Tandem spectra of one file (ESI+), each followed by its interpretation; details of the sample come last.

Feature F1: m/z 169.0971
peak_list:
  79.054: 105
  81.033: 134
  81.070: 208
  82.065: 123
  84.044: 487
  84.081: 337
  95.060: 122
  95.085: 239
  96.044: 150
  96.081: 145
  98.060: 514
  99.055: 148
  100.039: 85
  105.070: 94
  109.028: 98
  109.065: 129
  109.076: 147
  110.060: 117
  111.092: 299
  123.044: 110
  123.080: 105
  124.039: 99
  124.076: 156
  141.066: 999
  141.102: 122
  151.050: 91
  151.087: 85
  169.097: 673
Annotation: Likely formula C8H12N2O2 ([M+H]+, ion C8H13N2O2+). tR 7.2 min.
Fragment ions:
79.054 = C6H7+ loss of C2H6N2O2
81.033 = C5H5O+ loss of C3H8N2O
81.070 = C6H9+ loss of C2H4N2O2
82.065 = C5H8N+ loss of C3H5NO2
84.044 = C4H6NO+ loss of C4H7NO
84.081 = C5H10N+ loss of C3H3NO2
95.060 = C5H7N2+ loss of C3H6O2
95.085 = C7H11+ loss of CH2N2O2
96.044 = C5H6NO+ loss of C3H7NO
96.081 = C6H10N+ loss of C2H3NO2
98.060 = C5H8NO+ loss of C3H5NO
99.055 = C4H7N2O+ loss of C4H6O
100.039 = C4H6NO2+ loss of C4H7N
109.028 = C6H5O2+ loss of C2H8N2
109.065 = C7H9O+ loss of CH4N2O
109.076 = C6H9N2+ loss of C2H4O2
110.060 = C6H8NO+ loss of C2H5NO
111.092 = C6H11N2+ loss of C2H2O2
123.044 = C7H7O2+ loss of CH6N2
124.039 = C6H6NO2+ loss of C2H7N
124.076 = C7H10NO+ loss of CH3NO
141.066 = C6H9N2O2+ loss of C2H4
141.102 = C7H13N2O+ loss of CO
151.087 = C8H11N2O+ loss of H2O
169.097 = precursor
Ranked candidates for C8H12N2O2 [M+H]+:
Hexamethylene diisocyanate, O=C=NCCCCCCN=C=O, p=0.39
Cyclo(-Ala-Pro), CC1N=C(O)C2CCCN2C1=O, p=0.03
none of these, p=0.58

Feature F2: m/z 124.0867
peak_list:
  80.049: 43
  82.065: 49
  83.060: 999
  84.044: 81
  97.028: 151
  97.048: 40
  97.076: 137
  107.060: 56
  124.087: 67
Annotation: Ion formula C6H10N3+; adduct and structure open. tR 7.2 min.
Fragment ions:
80.049 = C5H6N+ loss of CH4N2
82.065 = C5H8N+ loss of CH2N2
83.060 = C4H7N2+ loss of C2H3N
97.076 = C5H9N2+ loss of HCN
107.060 = C6H7N2+ loss of NH3
124.087 = precursor

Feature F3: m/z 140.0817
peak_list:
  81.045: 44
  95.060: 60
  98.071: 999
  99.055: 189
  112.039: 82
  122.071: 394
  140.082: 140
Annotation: Likely formula C6H9N3O ([M+H]+, ion C6H10N3O+). tR 7.3 min.
Fragment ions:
81.045 = C4H5N2+ loss of C2H5NO
95.060 = C5H7N2+ loss of CH3NO
98.071 = C4H8N3+ loss of C2H2O
99.055 = C4H7N2O+ loss of C2H3N
122.071 = C6H8N3+ loss of H2O
140.082 = precursor
Ranked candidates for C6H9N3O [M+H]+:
N-(2-methylpyrazol-3-yl)acetamide, CC(=O)Nc1ccnn1C, p=0.21
4-Amino-5-hydroxymethyl-2-methylpyrimidine, Cc1ncc(CO)c(=N)[nH]1, p=0.06
none of these, p=0.73

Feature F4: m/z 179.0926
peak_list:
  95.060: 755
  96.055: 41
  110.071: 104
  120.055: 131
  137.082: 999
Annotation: Ion formula C8H11N4O+; adduct and structure open. tR 7.3 min.
Fragment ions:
95.060 = C5H7N2+ loss of C3H4N2O
96.055 = C4H6N3+ loss of C4H5NO
110.071 = C5H8N3+ loss of C3H3NO
120.055 = C6H6N3+ loss of C2H5NO
137.082 = C6H9N4+ loss of C2H2O

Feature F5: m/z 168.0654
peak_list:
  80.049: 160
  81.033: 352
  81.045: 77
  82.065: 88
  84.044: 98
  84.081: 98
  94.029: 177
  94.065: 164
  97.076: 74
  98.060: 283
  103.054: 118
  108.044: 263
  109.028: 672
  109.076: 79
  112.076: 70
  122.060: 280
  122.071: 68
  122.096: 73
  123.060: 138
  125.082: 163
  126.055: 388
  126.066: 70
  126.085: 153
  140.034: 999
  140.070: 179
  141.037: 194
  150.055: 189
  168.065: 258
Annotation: Likely formula C8H9NO3 ([M+H]+, ion C8H10NO3+). tR 7.4 min.
Fragment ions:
80.049 = C5H6N+ loss of C3H4O3
81.033 = C5H5O+ loss of C3H5NO2
82.065 = C5H8N+ loss of C3H2O3
84.044 = C4H6NO+ loss of C4H4O2
84.081 = C5H10N+ loss of C3O3
94.029 = C5H4NO+ loss of C3H6O2
94.065 = C6H8N+ loss of C2H2O3
98.060 = C5H8NO+ loss of C3H2O2
108.044 = C6H6NO+ loss of C2H4O2
109.028 = C6H5O2+ loss of C2H5NO
112.076 = C6H10NO+ loss of C2O2
122.060 = C7H8NO+ loss of CH2O2
126.055 = C6H8NO2+ loss of C2H2O
140.034 = C6H6NO3+ loss of C2H4
140.070 = C7H10NO2+ loss of CO
150.055 = C8H8NO2+ loss of H2O
168.065 = precursor
Ranked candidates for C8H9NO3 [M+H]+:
3-Hydroxyacetaminophen, CC(=O)Nc1ccc(O)c(O)c1, p=0.27
none of these, p=0.73

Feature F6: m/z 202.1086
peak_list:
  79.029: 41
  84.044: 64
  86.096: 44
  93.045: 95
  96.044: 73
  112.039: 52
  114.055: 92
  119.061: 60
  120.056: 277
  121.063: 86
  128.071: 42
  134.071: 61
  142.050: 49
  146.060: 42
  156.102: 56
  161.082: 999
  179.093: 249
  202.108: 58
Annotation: Ion formula C10H12N5+; adduct and structure open. tR 7.5 min.
Fragment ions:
79.029 = C4H3N2+ loss of C6H9N3
93.045 = C5H5N2+ loss of C5H7N3
119.061 = C7H7N2+ loss of C3H5N3
120.056 = C6H6N3+ loss of C4H6N2
134.071 = C7H8N3+ loss of C3H4N2
161.082 = C8H9N4+ loss of C2H3N
202.108 = precursor

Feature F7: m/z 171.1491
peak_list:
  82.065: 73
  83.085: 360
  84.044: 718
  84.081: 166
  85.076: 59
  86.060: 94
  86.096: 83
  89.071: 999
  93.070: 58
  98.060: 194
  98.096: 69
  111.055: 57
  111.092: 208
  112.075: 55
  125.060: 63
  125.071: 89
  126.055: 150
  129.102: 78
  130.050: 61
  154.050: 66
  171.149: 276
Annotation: Likely formula C9H18N2O ([M+H]+, ion C9H19N2O+). tR 7.9 min.
Fragment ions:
82.065 = C5H8N+ loss of C4H11NO
83.085 = C6H11+ loss of C3H8N2O
84.044 = C4H6NO+ loss of C5H13N
84.081 = C5H10N+ loss of C4H9NO
85.076 = C4H9N2+ loss of C5H10O
86.060 = C4H8NO+ loss of C5H11N
86.096 = C5H12N+ loss of C4H7NO
89.071 = C3H9N2O+ loss of C6H10
93.070 = C7H9+ loss of C2H10N2O
98.060 = C5H8NO+ loss of C4H11N
98.096 = C6H12N+ loss of C3H7NO
111.092 = C6H11N2+ loss of C3H8O
112.075 = C6H10NO+ loss of C3H9N
129.102 = C6H13N2O+ loss of C3H6
171.149 = precursor

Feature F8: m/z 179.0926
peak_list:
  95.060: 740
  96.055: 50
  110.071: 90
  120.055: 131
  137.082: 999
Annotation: Ion formula C8H11N4O+; adduct and structure open. tR 7.9 min.
Fragment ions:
95.060 = C5H7N2+ loss of C3H4N2O
96.055 = C4H6N3+ loss of C4H5NO
110.071 = C5H8N3+ loss of C3H3NO
120.055 = C6H6N3+ loss of C2H5NO
137.082 = C6H9N4+ loss of C2H2O

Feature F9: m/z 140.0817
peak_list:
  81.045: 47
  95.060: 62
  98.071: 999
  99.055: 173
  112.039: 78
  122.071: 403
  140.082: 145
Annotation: Likely formula C6H9N3O ([M+H]+, ion C6H10N3O+). tR 7.9 min.
Fragment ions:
81.045 = C4H5N2+ loss of C2H5NO
95.060 = C5H7N2+ loss of CH3NO
98.071 = C4H8N3+ loss of C2H2O
99.055 = C4H7N2O+ loss of C2H3N
122.071 = C6H8N3+ loss of H2O
140.082 = precursor
Ranked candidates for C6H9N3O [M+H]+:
N-(2-methylpyrazol-3-yl)acetamide, CC(=O)Nc1ccnn1C, p=0.21
4-Amino-5-hydroxymethyl-2-methylpyrimidine, Cc1ncc(CO)c(=N)[nH]1, p=0.06
none of these, p=0.73

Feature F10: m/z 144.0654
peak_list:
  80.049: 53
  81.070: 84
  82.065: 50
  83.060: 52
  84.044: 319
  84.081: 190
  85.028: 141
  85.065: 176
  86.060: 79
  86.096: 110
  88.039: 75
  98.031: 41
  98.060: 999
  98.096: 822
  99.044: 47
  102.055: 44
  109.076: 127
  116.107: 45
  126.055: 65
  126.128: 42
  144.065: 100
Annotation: Likely formula C6H9NO3 ([M+H]+, ion C6H10NO3+). tR 8.0 min.
Fragment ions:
80.049 = C5H6N+ loss of CH2O2 + H2O
82.065 = C5H8N+ loss of CH2O3
84.044 = C4H6NO+ loss of C2H4O2
85.028 = C4H5O2+ loss of C2H5NO
85.065 = C5H9O+ loss of CHNO2
86.060 = C4H8NO+ loss of C2H2O2
88.039 = C3H6NO2+ loss of C3H4O
98.060 = C5H8NO+ loss of CH2O2
99.044 = C5H7O2+ loss of CH3NO
102.055 = C4H8NO2+ loss of C2H2O
126.055 = C6H8NO2+ loss of H2O
144.065 = precursor

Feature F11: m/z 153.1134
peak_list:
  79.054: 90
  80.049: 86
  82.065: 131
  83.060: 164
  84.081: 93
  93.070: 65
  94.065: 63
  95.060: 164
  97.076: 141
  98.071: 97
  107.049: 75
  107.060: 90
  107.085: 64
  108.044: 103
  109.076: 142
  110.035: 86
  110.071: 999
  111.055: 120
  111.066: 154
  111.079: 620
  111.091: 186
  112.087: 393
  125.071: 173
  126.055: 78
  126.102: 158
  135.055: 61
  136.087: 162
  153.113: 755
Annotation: Ion formula C7H13N4+; adduct and structure open. tR 8.2 min.
Fragment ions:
80.049 = C5H6N+ loss of C2H7N3
82.065 = C5H8N+ loss of C2H5N3
83.060 = C4H7N2+ loss of C3H6N2
84.081 = C5H10N+ loss of C2H3N3
94.065 = C6H8N+ loss of CH5N3
95.060 = C5H7N2+ loss of C2H6N2
97.076 = C5H9N2+ loss of C2H4N2
98.071 = C4H8N3+ loss of C3H5N
107.060 = C6H7N2+ loss of CH6N2
109.076 = C6H9N2+ loss of CH4N2
110.071 = C5H8N3+ loss of C2H5N
111.066 = C4H7N4+ loss of C3H6
111.091 = C6H11N2+ loss of CH2N2
112.087 = C5H10N3+ loss of C2H3N
126.102 = C6H12N3+ loss of HCN
136.087 = C7H10N3+ loss of NH3
153.113 = precursor

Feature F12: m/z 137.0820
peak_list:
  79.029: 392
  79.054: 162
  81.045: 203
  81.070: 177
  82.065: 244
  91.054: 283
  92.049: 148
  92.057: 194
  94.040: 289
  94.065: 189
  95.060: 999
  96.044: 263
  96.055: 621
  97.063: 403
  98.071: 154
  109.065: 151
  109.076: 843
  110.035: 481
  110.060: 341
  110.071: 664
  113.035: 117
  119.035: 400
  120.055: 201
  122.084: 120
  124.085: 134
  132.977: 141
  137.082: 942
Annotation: Ion formula C6H9N4+; adduct and structure open. tR 8.5 min.
Fragment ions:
79.029 = C4H3N2+ loss of C2H6N2
81.045 = C4H5N2+ loss of C2H4N2
82.065 = C5H8N+ loss of CHN3
94.040 = C4H4N3+ loss of C2H5N
95.060 = C5H7N2+ loss of CH2N2
96.055 = C4H6N3+ loss of C2H3N
98.071 = C4H8N3+ loss of C2HN
110.071 = C5H8N3+ loss of HCN
120.055 = C6H6N3+ loss of NH3
137.082 = precursor

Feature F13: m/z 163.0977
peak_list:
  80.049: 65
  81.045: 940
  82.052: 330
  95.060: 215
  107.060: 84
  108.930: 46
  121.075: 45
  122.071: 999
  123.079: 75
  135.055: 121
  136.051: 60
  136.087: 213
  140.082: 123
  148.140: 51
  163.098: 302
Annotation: Ion formula C8H11N4+; adduct and structure open. tR 8.5 min.
Fragment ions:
80.049 = C5H6N+ loss of C3H5N3
81.045 = C4H5N2+ loss of C4H6N2
95.060 = C5H7N2+ loss of C3H4N2
107.060 = C6H7N2+ loss of C2H4N2
121.075 = C7H9N2+ loss of CH2N2
122.071 = C6H8N3+ loss of C2H3N
136.087 = C7H10N3+ loss of HCN
163.098 = precursor

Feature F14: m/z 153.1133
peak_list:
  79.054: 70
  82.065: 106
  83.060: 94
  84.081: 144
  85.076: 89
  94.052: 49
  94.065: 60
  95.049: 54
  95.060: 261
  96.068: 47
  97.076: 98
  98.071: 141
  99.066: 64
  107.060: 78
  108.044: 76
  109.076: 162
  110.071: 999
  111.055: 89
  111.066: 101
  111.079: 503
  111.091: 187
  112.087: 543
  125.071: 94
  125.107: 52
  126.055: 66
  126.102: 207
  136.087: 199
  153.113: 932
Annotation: Ion formula C7H13N4+; adduct and structure open. tR 8.8 min.
Fragment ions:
82.065 = C5H8N+ loss of C2H5N3
83.060 = C4H7N2+ loss of C3H6N2
84.081 = C5H10N+ loss of C2H3N3
85.076 = C4H9N2+ loss of C3H4N2
94.065 = C6H8N+ loss of CH5N3
95.060 = C5H7N2+ loss of C2H6N2
97.076 = C5H9N2+ loss of C2H4N2
98.071 = C4H8N3+ loss of C3H5N
107.060 = C6H7N2+ loss of CH6N2
109.076 = C6H9N2+ loss of CH4N2
110.071 = C5H8N3+ loss of C2H5N
111.066 = C4H7N4+ loss of C3H6
111.091 = C6H11N2+ loss of CH2N2
112.087 = C5H10N3+ loss of C2H3N
126.102 = C6H12N3+ loss of HCN
136.087 = C7H10N3+ loss of NH3
153.113 = precursor

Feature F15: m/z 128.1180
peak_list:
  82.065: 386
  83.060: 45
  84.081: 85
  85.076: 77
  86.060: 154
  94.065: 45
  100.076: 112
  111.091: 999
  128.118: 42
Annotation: Likely formula C6H13N3 ([M+H]+, ion C6H14N3+). tR 9.2 min.
Fragment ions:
82.065 = C5H8N+ loss of CH6N2
83.060 = C4H7N2+ loss of C2H7N
84.081 = C5H10N+ loss of CH4N2
85.076 = C4H9N2+ loss of C2H5N
111.091 = C6H11N2+ loss of NH3
128.118 = precursor

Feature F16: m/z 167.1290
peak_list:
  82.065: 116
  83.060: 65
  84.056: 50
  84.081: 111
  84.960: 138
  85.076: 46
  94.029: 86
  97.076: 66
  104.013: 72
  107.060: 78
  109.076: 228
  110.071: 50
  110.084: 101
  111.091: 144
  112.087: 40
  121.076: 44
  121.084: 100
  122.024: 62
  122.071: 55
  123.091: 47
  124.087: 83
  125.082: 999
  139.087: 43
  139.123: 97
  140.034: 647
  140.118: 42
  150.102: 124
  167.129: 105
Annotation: Likely formula C8H14N4 ([M+H]+, ion C8H15N4+). tR 9.7 min.
Fragment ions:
82.065 = C5H8N+ loss of C3H7N3
83.060 = C4H7N2+ loss of C4H8N2
84.056 = C3H6N3+ loss of C5H9N
84.081 = C5H10N+ loss of C3H5N3
85.076 = C4H9N2+ loss of C4H6N2
97.076 = C5H9N2+ loss of C3H6N2
107.060 = C6H7N2+ loss of C2H8N2
109.076 = C6H9N2+ loss of C2H6N2
110.071 = C5H8N3+ loss of C3H7N
111.091 = C6H11N2+ loss of C2H4N2
112.087 = C5H10N3+ loss of C3H5N
121.076 = C7H9N2+ loss of CH6N2
122.071 = C6H8N3+ loss of C2H7N
123.091 = C7H11N2+ loss of CH4N2
124.087 = C6H10N3+ loss of C2H5N
125.082 = C5H9N4+ loss of C3H6
140.118 = C7H14N3+ loss of HCN
150.102 = C8H12N3+ loss of NH3
167.129 = precursor

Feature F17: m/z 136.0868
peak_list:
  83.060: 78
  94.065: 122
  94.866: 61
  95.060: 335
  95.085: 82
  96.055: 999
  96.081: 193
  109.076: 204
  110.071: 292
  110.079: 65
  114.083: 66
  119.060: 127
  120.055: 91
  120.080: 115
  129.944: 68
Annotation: Ion formula C7H10N3+; adduct and structure open. tR 9.8 min.
Fragment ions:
83.060 = C4H7N2+ loss of C3H3N
94.065 = C6H8N+ loss of CH2N2
95.060 = C5H7N2+ loss of C2H3N
96.055 = C4H6N3+ loss of C3H4
96.081 = C6H10N+ loss of CN2
109.076 = C6H9N2+ loss of HCN
110.071 = C5H8N3+ loss of C2H2
119.060 = C7H7N2+ loss of NH3
120.055 = C6H6N3+ loss of CH4

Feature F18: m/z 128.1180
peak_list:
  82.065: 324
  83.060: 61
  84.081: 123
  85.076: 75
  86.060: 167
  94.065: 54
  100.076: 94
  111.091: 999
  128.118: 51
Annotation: Likely formula C6H13N3 ([M+H]+, ion C6H14N3+). tR 9.8 min.
Fragment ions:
82.065 = C5H8N+ loss of CH6N2
83.060 = C4H7N2+ loss of C2H7N
84.081 = C5H10N+ loss of CH4N2
85.076 = C4H9N2+ loss of C2H5N
111.091 = C6H11N2+ loss of NH3
128.118 = precursor

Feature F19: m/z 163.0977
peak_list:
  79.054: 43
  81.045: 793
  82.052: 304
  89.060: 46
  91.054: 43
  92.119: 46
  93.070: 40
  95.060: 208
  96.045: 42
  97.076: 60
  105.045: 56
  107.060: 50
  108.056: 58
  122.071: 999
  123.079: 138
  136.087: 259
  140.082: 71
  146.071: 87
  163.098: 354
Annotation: Ion formula C8H11N4+; adduct and structure open. tR 9.9 min.
Fragment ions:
79.054 = C6H7+ loss of C2H4N4
81.045 = C4H5N2+ loss of C4H6N2
95.060 = C5H7N2+ loss of C3H4N2
97.076 = C5H9N2+ loss of C3H2N2
105.045 = C6H5N2+ loss of C2H6N2
107.060 = C6H7N2+ loss of C2H4N2
108.056 = C5H6N3+ loss of C3H5N
122.071 = C6H8N3+ loss of C2H3N
123.079 = C6H9N3+•
136.087 = C7H10N3+ loss of HCN
146.071 = C8H8N3+ loss of NH3
163.098 = precursor

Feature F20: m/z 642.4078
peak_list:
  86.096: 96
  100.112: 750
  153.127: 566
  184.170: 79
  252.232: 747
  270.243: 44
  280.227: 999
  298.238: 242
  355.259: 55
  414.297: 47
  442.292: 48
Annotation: Likely formula C31H55N5O9 ([M+H]+, ion C31H56N5O9+). tR 9.9 min.
Fragment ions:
86.096 = C5H12N+
100.112 = C6H14N+
153.127 = C10H17O+
184.170 = C11H22NO+
252.232 = C16H30NO+
270.243 = C16H32NO2+
280.227 = C17H30NO2+
298.238 = C17H32NO3+
355.259 = C19H35N2O4+
414.297 = C21H40N3O5+
442.292 = C22H40N3O6+

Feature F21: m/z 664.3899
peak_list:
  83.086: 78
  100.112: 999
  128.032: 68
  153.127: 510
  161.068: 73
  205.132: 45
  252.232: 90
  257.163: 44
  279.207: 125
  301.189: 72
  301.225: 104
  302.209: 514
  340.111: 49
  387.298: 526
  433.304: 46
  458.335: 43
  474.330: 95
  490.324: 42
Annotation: Likely formula C31H55N5O9 ([M+Na]+, ion C31H55N5NaO9+). Another ion of the same compound would help confirm this. tR 10.0 min.
Fragment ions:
83.086 = C6H11+
100.112 = C6H14N+
128.032 = C3H7NNaO3+
153.127 = C10H17O+
161.068 = C7H10N2NaO+
205.132 = C10H18N2NaO+
252.232 = C16H30NO+
257.163 = C14H22N2NaO+
301.189 = C16H26N2NaO2+
301.225 = C17H30N2NaO+
302.209 = C17H29NNaO2+
387.298 = C22H40N2NaO2+

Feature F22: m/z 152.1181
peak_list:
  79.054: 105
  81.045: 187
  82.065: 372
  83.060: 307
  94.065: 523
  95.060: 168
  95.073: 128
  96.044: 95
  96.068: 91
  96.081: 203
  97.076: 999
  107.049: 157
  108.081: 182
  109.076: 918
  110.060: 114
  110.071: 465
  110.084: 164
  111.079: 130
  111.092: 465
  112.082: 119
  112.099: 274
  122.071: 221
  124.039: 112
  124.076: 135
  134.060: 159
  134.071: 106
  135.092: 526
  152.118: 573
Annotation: Ion formula C8H14N3+; adduct and structure open. tR 10.2 min.
Fragment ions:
79.054 = C6H7+ loss of C2H7N3
81.045 = C4H5N2+ loss of C4H9N
82.065 = C5H8N+ loss of C3H6N2
83.060 = C4H7N2+ loss of C4H7N
94.065 = C6H8N+ loss of C2H6N2
95.060 = C5H7N2+ loss of C3H7N
96.081 = C6H10N+ loss of C2H4N2
97.076 = C5H9N2+ loss of C3H5N
108.081 = C7H10N+ loss of CH4N2
109.076 = C6H9N2+ loss of C2H5N
110.071 = C5H8N3+ loss of C3H6
111.092 = C6H11N2+ loss of C2H3N
122.071 = C6H8N3+ loss of C2H6
135.092 = C8H11N2+ loss of NH3
152.118 = precursor

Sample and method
MS platform: Orbitrap Fusion
Method: positive mode, Orbitrap Fusion
Material: globomycin standard
Run type: standard
Study: Globomycin standard mass spectrums positive and negative mode MS and MS/MS
MassIVE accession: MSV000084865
